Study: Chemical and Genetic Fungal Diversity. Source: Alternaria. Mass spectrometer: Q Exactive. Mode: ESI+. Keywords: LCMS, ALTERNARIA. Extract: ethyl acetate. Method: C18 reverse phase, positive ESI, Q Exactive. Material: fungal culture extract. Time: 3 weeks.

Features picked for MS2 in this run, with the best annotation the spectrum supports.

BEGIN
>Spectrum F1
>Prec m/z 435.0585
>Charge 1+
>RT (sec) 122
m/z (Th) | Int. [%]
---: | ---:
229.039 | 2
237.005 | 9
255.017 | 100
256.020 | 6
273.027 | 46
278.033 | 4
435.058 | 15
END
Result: No confident match or formula.

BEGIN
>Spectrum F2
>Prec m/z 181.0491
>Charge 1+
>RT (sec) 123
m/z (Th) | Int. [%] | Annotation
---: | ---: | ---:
65.039 | 6 | C5H5+
79.054 | 7 | C6H7+
83.049 | 11 | C5H7O+
93.033 | 10 | C6H5O+
94.065 | 5 | 
95.049 | 6 | C6H7O+
97.065 | 13 | C6H9O+
111.044 | 75 | C6H7O2+
120.044 | 4 | 
121.028 | 90 | C7H5O2+
121.064 | 10 | 
125.023 | 9 | C6H5O3+
125.059 | 35 | C7H9O2+
128.012 | 7 | 
135.080 | 8 | 
135.091 | 34 | 
137.017 | 39 | 
146.023 | 19 | 
153.054 | 25 | C8H9O3+
157.049 | 24 | 
163.086 | 34 | 
181.049 | 100 | precursor
END
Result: The ion is C9H9O4+. (p = 1.00)

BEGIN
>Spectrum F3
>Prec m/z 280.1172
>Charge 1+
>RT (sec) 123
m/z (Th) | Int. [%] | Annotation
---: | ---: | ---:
67.054 | 70 | C5H7+
69.070 | 31 | C5H9+
81.070 | 94 | C6H9+
83.085 | 27 | C6H11+
95.085 | 100 | C7H11+
102.055 | 25 | C4H8NO2+
105.070 | 53 | C8H9+
109.101 | 57 | C8H13+
123.117 | 33 | C9H15+
131.085 | 27 | C10H11+
133.065 | 60 | C9H9O+
148.039 | 38 | C8H6NO2+
149.023 | 34 | C8H5O3+
151.075 | 33 | C9H11O2+
159.080 | 33 | C11H11O+
161.059 | 97 | C10H9O2+
161.096 | 27 | C11H13O+
176.070 | 43 | C10H10NO2+
177.054 | 26 | C10H9O3+
179.070 | 87 | C10H11O3+
187.075 | 35 | C12H11O2+
208.097 | 55 | C11H14NO3+
END
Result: Best ion formula, uncertain: C14H18NO5+. (p = 0.64).
Structure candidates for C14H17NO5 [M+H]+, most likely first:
  C=C1C(O)C2(C(=O)N1OC)C(=CCC)C=CC(=O)C2O: 21%
  other: 79%

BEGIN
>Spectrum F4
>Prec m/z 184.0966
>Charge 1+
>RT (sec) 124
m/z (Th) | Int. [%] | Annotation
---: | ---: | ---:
67.054 | 13 | C5H7+
79.054 | 11 | C6H7+
81.070 | 33 | C6H9+
84.960 | 18 | 
85.028 | 17 | C4H5O2+
93.070 | 16 | C7H9+
95.085 | 13 | C7H11+
97.065 | 9 | C6H9O+
121.065 | 12 | C8H9O+
121.101 | 28 | 
123.044 | 9 | C7H7O2+
123.080 | 15 | C8H11O+
123.117 | 10 | 
124.075 | 9 | C7H10NO+
125.059 | 37 | C7H9O2+
137.096 | 12 | 
139.075 | 71 | C8H11O2+
165.091 | 13 | 
166.085 | 16 | C9H12NO2+
167.070 | 36 | C9H11O3+
167.106 | 20 | 
184.096 | 100 | precursor
END
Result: The ion is C9H14NO3+. (p = 1.00)

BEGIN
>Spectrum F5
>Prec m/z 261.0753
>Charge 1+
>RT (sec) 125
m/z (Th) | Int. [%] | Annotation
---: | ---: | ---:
86.096 | 4 | 
105.070 | 2 | C8H9+
132.102 | 4 | 
151.072 | 5 | 
161.132 | 3 | 
163.073 | 1 | 
177.091 | 23 | C11H13O2+
181.083 | 3 | 
187.075 | 6 | C12H11O2+
189.091 | 2 | C12H13O2+
191.069 | 2 | C11H11O3+
205.086 | 18 | C12H13O3+
215.070 | 5 | C13H11O3+
216.017 | 1 | 
217.085 | 12 | C13H13O3+
219.064 | 7 | C12H11O4+
221.042 | 11 | 
232.068 | 2 | 
233.080 | 7 | C13H13O4+
243.064 | 7 | C14H11O4+
243.140 | 2 | 
261.075 | 100 | precursor
END
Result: Best formula C14H12O5 as [M+H]+; not identified further.

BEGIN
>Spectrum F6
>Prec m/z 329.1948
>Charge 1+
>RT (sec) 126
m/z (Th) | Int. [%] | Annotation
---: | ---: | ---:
69.033 | 4 | C4H5O+
85.065 | 15 | C5H9O+
93.070 | 7 | C7H9+
105.070 | 5 | C8H9+
107.085 | 8 | C8H11+
111.044 | 15 | C6H7O2+
119.085 | 6 | C9H11+
121.101 | 5 | C9H13+
129.054 | 100 | C6H9O3+
135.117 | 37 | C10H15+
145.101 | 20 | C11H13+
147.117 | 5 | C11H15+
153.090 | 6 | C9H13O2+
163.111 | 96 | C11H15O+
164.115 | 6 | 
181.122 | 12 | C11H17O2+
191.106 | 10 | 
209.117 | 5 | C12H17O3+
227.127 | 8 | C12H19O4+
293.174 | 6 | C17H25O4+
311.184 | 19 | C17H27O5+
329.194 | 24 | precursor
END
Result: The ion is C17H29O6+. (p = 0.97)

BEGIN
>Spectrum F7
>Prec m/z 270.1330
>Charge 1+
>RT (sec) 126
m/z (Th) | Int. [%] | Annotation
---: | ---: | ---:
57.070 | 24 | C4H9+
67.054 | 18 | C5H7+
69.070 | 27 | C5H9+
81.070 | 30 | C6H9+
83.085 | 23 | C6H11+
95.085 | 35 | C7H11+
97.065 | 19 | C6H9O+
97.101 | 18 | C7H13+
107.085 | 19 | C8H11+
141.054 | 18 | C7H9O3+
167.143 | 17 | C11H19O+
189.090 | 22 | C12H13O2+
193.086 | 20 | C11H13O3+
207.101 | 17 | C12H15O3+
225.075 | 78 | C11H13O5+
235.096 | 19 | C13H15O4+
242.069 | 23 | 
249.076 | 83 | 
252.083 | 17 | 
253.106 | 100 | C13H17O5+
260.080 | 33 | 
270.136 | 19 | precursor
END
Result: Ion C13H20NO5+, likely [M+NH4]+ of C13H16O5; structure open. (p = 0.98)

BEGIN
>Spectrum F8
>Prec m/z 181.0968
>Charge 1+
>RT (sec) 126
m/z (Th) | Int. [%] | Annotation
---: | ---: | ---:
79.054 | 2 | C6H7+
83.049 | 2 | C5H7O+
93.033 | 2 | C6H5O+
93.070 | 2 | C7H9+
95.049 | 2 | C6H7O+
97.028 | 2 | C5H5O2+
97.065 | 2 | C6H9O+
111.044 | 12 | C6H7O2+
120.044 | 2 | C7H6NO+
121.028 | 14 | C7H5O2+
121.065 | 4 | C8H9O+
125.023 | 2 | 
125.059 | 6 | C7H9O2+
135.080 | 4 | 
135.091 | 19 | C8H11N2+
136.100 | 2 | C8H12N2+•
137.017 | 5 | 
146.023 | 2 | 
153.054 | 4 | 
157.049 | 4 | 
163.086 | 19 | C9H11N2O+
181.097 | 100 | precursor
END
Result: The ion is C9H13N2O2+. (p = 1.00)

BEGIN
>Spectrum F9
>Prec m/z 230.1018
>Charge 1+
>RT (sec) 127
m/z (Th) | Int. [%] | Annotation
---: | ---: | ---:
57.070 | 20 | C4H9+
85.065 | 7 | C5H9O+
95.085 | 5 | C7H11+
97.065 | 2 | 
99.080 | 2 | 
100.039 | 21 | C4H6NO2+
113.023 | 5 | C5H5O3+
123.080 | 6 | C8H11O+
128.034 | 11 | C5H6NO3+
137.023 | 3 | 
138.091 | 3 | 
141.091 | 100 | C8H13O2+
142.094 | 3 | 
151.075 | 4 | C9H11O2+
166.086 | 13 | C9H12NO2+
167.070 | 3 | 
169.086 | 7 | C9H13O3+
184.097 | 22 | C9H14NO3+
194.081 | 34 | C10H12NO3+
212.091 | 26 | C10H14NO4+
230.102 | 7 | precursor
END
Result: Ion C10H16NO5+, likely [M+H]+ of C10H15NO5; structure open. (p = 0.81)

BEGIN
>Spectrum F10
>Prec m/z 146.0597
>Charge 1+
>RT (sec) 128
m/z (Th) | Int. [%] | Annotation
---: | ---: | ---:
55.018 | 1 | C3H3O+
85.028 | 1 | 
86.096 | 2 | 
91.054 | 8 | C7H7+
97.008 | 1 | 
100.075 | 1 | 
100.112 | 3 | 
103.054 | 2 | C8H7+
105.070 | 4 | 
107.049 | 2 | C7H7O+
115.054 | 1 | 
117.070 | 4 | 
118.065 | 19 | C8H8N+
119.049 | 2 | C8H7O+
119.068 | 1 | 
119.085 | 7 | 
122.019 | 13 | 
124.015 | 2 | 
128.049 | 10 | C9H6N+
129.070 | 1 | 
132.057 | 1 | 
146.060 | 100 | precursor
END
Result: The ion is C9H8NO+. (p = 1.00)

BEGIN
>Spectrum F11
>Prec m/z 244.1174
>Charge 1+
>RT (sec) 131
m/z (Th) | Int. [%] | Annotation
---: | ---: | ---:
62.060 | 7 | 
81.033 | 4 | C5H5O+
81.070 | 8 | C6H9+
86.096 | 53 | 
95.085 | 4 | C7H11+
102.091 | 42 | 
115.039 | 12 | C5H7O3+
123.117 | 13 | C9H15+
127.039 | 13 | C6H7O3+
132.102 | 4 | 
151.072 | 54 | 
153.054 | 23 | C8H9O3+
163.073 | 18 | 
165.090 | 6 | C10H13O2+
181.049 | 100 | C9H9O4+
181.083 | 26 | 
182.052 | 5 | 
183.101 | 10 | C10H15O3+
199.060 | 98 | C9H11O5+
226.107 | 17 | C11H16NO4+
227.090 | 12 | C11H15O5+
244.117 | 6 | precursor
END
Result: The ion is C11H18NO5+. (p = 0.98)

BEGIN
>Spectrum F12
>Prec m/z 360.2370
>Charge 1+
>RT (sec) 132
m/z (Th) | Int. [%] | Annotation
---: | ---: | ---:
59.049 | 3 | 
73.028 | 6 | C3H5O2+
76.076 | 10 | C3H10NO+
81.070 | 10 | C6H9+
84.081 | 7 | C5H10N+
85.065 | 3 | 
95.085 | 3 | 
116.107 | 100 | C6H14NO+
117.110 | 3 | 
123.117 | 27 | C9H15+
142.122 | 4 | 
145.049 | 8 | C6H9O4+
146.098 | 5 | 
159.065 | 6 | C7H11O4+
176.092 | 5 | C7H14NO4+
216.123 | 30 | C10H18NO4+
217.126 | 3 | 
360.237 | 57 | precursor
END
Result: Ion C18H34NO6+, likely [M+H]+ of C18H33NO6; structure open. (p = 0.95)

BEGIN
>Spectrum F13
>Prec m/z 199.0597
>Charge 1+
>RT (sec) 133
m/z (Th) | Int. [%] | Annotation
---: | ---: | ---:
97.028 | 6 | C5H5O2+
100.039 | 5 | 
111.044 | 7 | C6H7O2+
111.080 | 7 | C7H11O+
115.039 | 8 | C5H7O3+
121.028 | 9 | C7H5O2+
125.023 | 27 | C6H5O3+
125.059 | 21 | C7H9O2+
135.080 | 6 | 
139.039 | 21 | C7H7O3+
139.075 | 14 | 
142.050 | 25 | 
153.054 | 13 | C8H9O3+
153.091 | 57 | 
154.094 | 8 | 
156.102 | 5 | 
157.049 | 5 | C7H9O4+
180.102 | 15 | 
181.049 | 100 | C9H9O4+
181.085 | 29 | 
182.089 | 5 | 
199.060 | 7 | precursor
END
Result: The ion is C9H11O5+. (p = 1.00) May be an in-source fragment of F11.

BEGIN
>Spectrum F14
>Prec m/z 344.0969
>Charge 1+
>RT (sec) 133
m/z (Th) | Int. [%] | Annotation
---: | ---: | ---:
69.034 | 3 | 
81.033 | 75 | C5H5O+
85.028 | 3 | 
89.059 | 14 | C4H9O2+
93.034 | 3 | 
95.049 | 5 | C6H7O+
95.085 | 3 | 
99.044 | 4 | 
109.028 | 54 | C6H5O2+
109.101 | 9 | C8H13+
127.039 | 29 | C6H7O3+
130.086 | 4 | 
133.085 | 9 | C6H13O3+
137.023 | 30 | C7H5O3+
145.101 | 3 | 
155.034 | 100 | C7H7O4+
173.044 | 12 | C7H9O5+
217.050 | 3 | 
303.988 | 8 | 
322.001 | 3 | 
327.198 | 4 | 
344.094 | 6 | precursor
END
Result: The ion is C14H18NO9+. (p = 0.98)

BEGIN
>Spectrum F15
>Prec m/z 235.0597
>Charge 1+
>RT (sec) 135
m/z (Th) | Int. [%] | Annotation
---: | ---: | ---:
134.096 | 3 | 
160.075 | 3 | 
161.096 | 6 | 
162.054 | 4 | 
162.091 | 5 | 
174.067 | 3 | 
175.075 | 10 | 
185.059 | 5 | 
188.070 | 19 | 
189.054 | 50 | C11H9O3+
189.089 | 13 | 
190.060 | 3 | 
190.085 | 17 | 
191.070 | 7 | C11H11O3+
191.089 | 4 | 
193.049 | 22 | C10H9O4+
194.080 | 3 | 
207.064 | 5 | C11H11O4+
217.049 | 100 | C12H9O4+
217.083 | 28 | 
218.052 | 6 | 
235.059 | 17 | precursor
END
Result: Ion C12H11O5+, likely [M+H]+ of C12H10O5; structure open. (p = 0.91).
Structure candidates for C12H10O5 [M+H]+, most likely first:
  Cc1cc(=O)c2c(CC(=O)O)cc(O)cc2o1: 12%
  Anhydrobrazilic Acid, COc1ccc2c(=O)c(CC(=O)O)coc2c1: 8%
  6-acetyl-5,7-dihydroxy-2-methylchromen-4-one, CC(=O)c1c(O)cc2oc(C)cc(=O)c2c1O: 4%
  other: 76%

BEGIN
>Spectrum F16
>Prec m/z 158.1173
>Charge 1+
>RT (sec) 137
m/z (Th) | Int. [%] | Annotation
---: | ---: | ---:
55.054 | 6 | C4H7+
58.065 | 3 | C3H8N+
69.070 | 6 | C5H9+
71.049 | 2 | C4H7O+
71.085 | 5 | C5H11+
81.070 | 4 | C6H9+
88.039 | 2 | C3H6NO2+
95.085 | 12 | C7H11+
97.065 | 4 | C6H9O+
97.101 | 4 | C7H13+
98.096 | 6 | C6H12N+
99.044 | 4 | C5H7O2+
99.080 | 3 | C6H11O+
106.992 | 2 | 
113.059 | 4 | C6H9O2+
123.080 | 4 | C8H11O+
125.002 | 8 | 
131.049 | 4 | 
140.107 | 10 | C8H14NO+
141.091 | 3 | C8H13O2+
146.961 | 2 | 
158.117 | 100 | precursor
END
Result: The ion is C8H16NO2+. (p = 0.99)

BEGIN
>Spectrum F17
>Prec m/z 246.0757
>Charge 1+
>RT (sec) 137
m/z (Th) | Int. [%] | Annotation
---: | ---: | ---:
69.070 | 4 | 
86.096 | 74 | 
87.100 | 5 | 
132.102 | 2 | 
154.058 | 2 | 
200.070 | 100 | C12H10NO2+
201.074 | 6 | 
205.083 | 13 | 
228.065 | 95 | C13H10NO3+
229.068 | 6 | 
246.075 | 86 | precursor
END
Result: Ion C13H12NO4+, likely [M+H]+ of C13H11NO4; structure open. (p = 0.76)

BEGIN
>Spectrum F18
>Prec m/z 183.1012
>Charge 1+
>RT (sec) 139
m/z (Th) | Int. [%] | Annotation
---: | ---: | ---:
72.937 | 17 | 
85.028 | 10 | C4H5O2+
90.947 | 9 | 
93.070 | 11 | C7H9+
95.085 | 10 | C7H11+
113.963 | 89 | 
119.085 | 15 | C9H11+
121.065 | 100 | C8H9O+
123.044 | 11 | C7H7O2+
123.080 | 12 | C8H11O+
125.059 | 13 | C7H9O2+
131.974 | 51 | 
137.096 | 17 | C9H13O+
138.091 | 8 | 
139.033 | 9 | 
139.075 | 16 | C8H11O2+
141.958 | 23 | 
147.080 | 15 | C10H11O+
159.969 | 36 | 
165.091 | 35 | C10H13O2+
167.070 | 8 | C9H11O3+
183.101 | 71 | precursor
END
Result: The ion is C10H15O3+. (p = 1.00)

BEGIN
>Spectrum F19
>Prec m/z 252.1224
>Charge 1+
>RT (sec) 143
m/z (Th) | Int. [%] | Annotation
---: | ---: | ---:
81.070 | 3 | 
104.034 | 10 | C3H6NO3+
107.049 | 12 | C7H7O+
119.073 | 4 | 
120.057 | 7 | 
120.081 | 14 | C8H10N+
121.065 | 7 | C8H9O+
123.044 | 3 | 
123.117 | 4 | 
131.049 | 7 | C9H7O+
146.096 | 55 | C10H12N+
189.054 | 10 | C11H9O3+
192.065 | 8 | C10H10NO3+
192.102 | 100 | C11H14NO2+
193.049 | 23 | C10H9O4+
193.105 | 5 | 
202.106 | 3 | 
206.117 | 71 | C12H16NO2+
207.120 | 5 | 
217.049 | 25 | 
235.060 | 15 | 
252.123 | 24 | precursor
END
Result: Ion C13H18NO4+, likely [M+H]+ of C13H17NO4; structure open. Likely class: Carboxylic acids and derivatives. (p = 0.99)

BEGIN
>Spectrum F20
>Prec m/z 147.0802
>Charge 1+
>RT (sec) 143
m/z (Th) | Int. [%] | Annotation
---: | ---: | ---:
55.018 | 3 | C3H3O+
79.054 | 2 | C6H7+
86.096 | 1 | 
91.054 | 27 | C7H7+
92.057 | 1 | 
103.054 | 5 | C8H7+
105.070 | 14 | C8H9+
106.065 | 1 | 
107.049 | 5 | C7H7O+
117.070 | 4 | C9H9+
118.065 | 8 | 
119.049 | 5 | C8H7O+
119.085 | 29 | C9H11+
120.044 | 3 | 
120.081 | 1 | 
120.089 | 1 | 
123.964 | 1 | 
124.015 | 4 | 
129.070 | 5 | C10H9+
130.029 | 1 | 
132.057 | 2 | 
147.080 | 100 | precursor
END
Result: The ion is C10H11O+. (p = 1.00)

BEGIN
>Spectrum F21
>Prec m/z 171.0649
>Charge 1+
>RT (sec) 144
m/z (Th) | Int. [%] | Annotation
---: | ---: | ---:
67.054 | 5 | C5H7+
69.070 | 6 | C5H9+
72.044 | 16 | 
83.085 | 8 | C6H11+
85.028 | 5 | C4H5O2+
89.071 | 28 | 
97.007 | 7 | 
97.065 | 16 | C6H9O+
107.085 | 7 | 
111.044 | 17 | C6H7O2+
111.080 | 6 | 
112.052 | 11 | 
125.060 | 100 | C7H9O2+
125.096 | 7 | 
125.961 | 5 | 
130.008 | 6 | 
130.966 | 8 | 
148.018 | 15 | 
148.977 | 29 | 
153.054 | 16 | C8H9O3+
153.091 | 7 | 
171.065 | 35 | precursor
END
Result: Ion C8H11O4+, likely [M+H]+ of C8H10O4; structure open. (p = 0.99).
Structure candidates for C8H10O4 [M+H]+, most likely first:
  Penicillic acid, C=C(C)C(=O)C(=CC(=O)O)OC: 8%
  5-hydroxy-4-methoxy-5-prop-1-en-2-ylfuran-2-one, C=C(C)C1(O)OC(=O)C=C1OC: 6%
  other: 86%

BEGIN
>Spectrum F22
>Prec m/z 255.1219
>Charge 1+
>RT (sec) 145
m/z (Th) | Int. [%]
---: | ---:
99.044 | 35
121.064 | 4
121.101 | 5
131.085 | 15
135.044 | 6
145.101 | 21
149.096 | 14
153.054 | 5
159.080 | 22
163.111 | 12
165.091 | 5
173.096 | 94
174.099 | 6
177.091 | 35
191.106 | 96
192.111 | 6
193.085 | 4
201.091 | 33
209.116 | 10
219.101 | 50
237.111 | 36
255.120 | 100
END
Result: Unknown.

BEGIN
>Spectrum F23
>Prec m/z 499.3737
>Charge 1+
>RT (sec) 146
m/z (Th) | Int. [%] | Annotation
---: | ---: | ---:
81.070 | 4 | C6H9+
84.081 | 9 | C5H10N+
102.091 | 55 | C5H12NO+
116.107 | 100 | C6H14NO+
117.110 | 4 | 
123.117 | 15 | C9H15+
128.107 | 5 | C7H14NO+
142.122 | 5 | C8H16NO+
184.169 | 9 | C11H22NO+
198.185 | 4 | 
302.196 | 6 | C15H28NO5+
499.373 | 60 | precursor
END
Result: Ion C27H51N2O6+, likely [M+H]+ of C27H50N2O6; structure open. (p = 0.97)

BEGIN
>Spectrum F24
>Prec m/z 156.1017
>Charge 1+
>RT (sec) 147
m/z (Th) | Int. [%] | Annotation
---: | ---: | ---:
55.054 | 4 | C4H7+
57.034 | 3 | 
57.070 | 4 | 
58.065 | 9 | C3H8N+
67.054 | 5 | C5H7+
69.070 | 15 | C5H9+
71.049 | 3 | 
83.013 | 8 | C4H3O2+
83.085 | 18 | C6H11+
85.101 | 5 | C6H13+
86.096 | 33 | C5H12N+
93.070 | 6 | C7H9+
95.085 | 4 | C7H11+
97.028 | 9 | C5H5O2+
97.065 | 7 | C6H9O+
100.039 | 8 | C4H6NO2+
109.101 | 7 | 
111.080 | 12 | C7H11O+
128.107 | 100 | C7H14NO+
129.110 | 5 | 
139.075 | 7 | C8H11O2+
156.102 | 94 | precursor
END
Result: Ion C8H14NO2+, likely [M+H]+ of C8H13NO2; structure open. (p = 0.95).
Structure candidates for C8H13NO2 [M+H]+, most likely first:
  Bemegride, CCC1(C)CC(=O)NC(=O)C1: 9%
  3-hydroxy-2-(2-methylpropyl)-1,2-dihydropyrrol-5-one, CC(C)CC1NC(=O)C=C1O: 9%
  3-butan-2-ylpyrrolidine-2,5-dione, CCC(C)C1CC(=O)NC1=O: 9%
  other: 73%

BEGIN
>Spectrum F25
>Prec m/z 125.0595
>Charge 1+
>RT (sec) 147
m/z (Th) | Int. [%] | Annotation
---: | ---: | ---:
55.018 | 9 | C3H3O+
55.054 | 10 | C4H7+
65.039 | 6 | C5H5+
67.054 | 14 | C5H7+
69.033 | 31 | C4H5O+
69.070 | 7 | C5H9+
79.018 | 100 | C5H3O+
79.054 | 34 | C6H7+
80.049 | 9 | 
81.070 | 14 | C6H9+
82.041 | 16 | 
82.065 | 7 | 
83.049 | 19 | C5H7O+
84.960 | 38 | 
96.044 | 13 | 
97.028 | 93 | C5H5O2+
97.065 | 65 | C6H9O+
102.970 | 8 | 
107.049 | 8 | C7H7O+
107.085 | 9 | 
120.981 | 7 | 
125.059 | 88 | precursor
END
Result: The ion is C7H9O2+. (p = 1.00)
